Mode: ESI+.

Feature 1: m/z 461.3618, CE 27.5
81.070 = 57.4 C6H9+; 93.070 = 56.5 C7H9+; 95.086 = 55.4 C7H11+; 107.086 = 66.6 C8H11+; 119.086 = 61.5 C9H11+; 159.117 = 56.7 C12H15+; 201.163 = 83.5 C15H21+; 407.330 = 61.8 C29H43O+ loss of 3 H2O; 425.341 = 100.0 C29H45O2+ loss of 2 H2O; 461.362 = 57.9 C29H49O4+ precursor
-> The ion is C29H49O4+.

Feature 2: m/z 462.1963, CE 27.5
91.055 = 6.5 C7H7+; 119.049 = 16.0 C8H7O+; 147.044 = 100.0 C9H7O2+; 148.047 = 2.0; 165.055 = 2.9; 177.054 = 3.3; 309.096 = 4.5
-> Ion C20H32NO11+, likely [M+NH4]+ of C20H28O11; structure open.

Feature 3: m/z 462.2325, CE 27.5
69.034 = 2.4; 73.029 = 4.7 C3H5O2+; 85.029 = 2.6; 91.055 = 3.6; 97.029 = 2.1; 105.070 = 9.2 C8H9+; 115.039 = 2.2; 133.101 = 100.0 C10H13+; 147.044 = 4.9 C9H7O2+; 247.133 = 2.3
-> Ion C21H36NO10+, likely [M+NH4]+ of C21H32O10; structure open.
Chance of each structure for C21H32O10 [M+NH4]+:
  CC(C)c1ccc(COC2OC(COC3OCC(O)(CO)C3O)C(O)C(O)C2O)cc1 (in silico): 0.15
  CC(C)c1ccc(COC2OC(COC3OCC(O)C(O)C3O)C(O)C(O)C2O)cc1: 0.11
  not listed: 0.74

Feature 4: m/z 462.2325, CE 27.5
69.034 = 2.4; 73.029 = 4.7 C3H5O2+; 85.029 = 2.6; 91.055 = 3.6; 97.029 = 2.1; 105.070 = 9.2 C8H9+; 115.039 = 2.2; 133.101 = 100.0 C10H13+; 147.044 = 4.9 C9H7O2+; 247.133 = 2.3
-> Ion C21H36NO10+, likely [M+NH4]+ of C21H32O10; structure open.
Chance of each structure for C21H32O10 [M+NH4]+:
  CC(C)c1ccc(COC2OC(COC3OCC(O)(CO)C3O)C(O)C(O)C2O)cc1 (in silico): 0.15
  CC(C)c1ccc(COC2OC(COC3OCC(O)C(O)C3O)C(O)C(O)C2O)cc1: 0.11
  not listed: 0.74

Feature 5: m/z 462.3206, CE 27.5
81.070 = 53.1 C6H9+; 95.086 = 59.8 C7H11+; 105.070 = 57.7 C8H9+; 107.086 = 46.4 C8H11+; 119.086 = 39.6 C9H11+; 135.117 = 42.3 C10H15+; 147.117 = 63.5 C11H15+; 161.132 = 47.4 C12H17+; 367.263 = 100.0 C25H35O2+ loss of C2H9NO3; 385.273 = 54.4 C25H37O3+ loss of C2H7NO2
-> Ion C27H44NO5+, likely [M+NH4]+ of C27H40O5; structure open. Likely class: Prenol lipids.
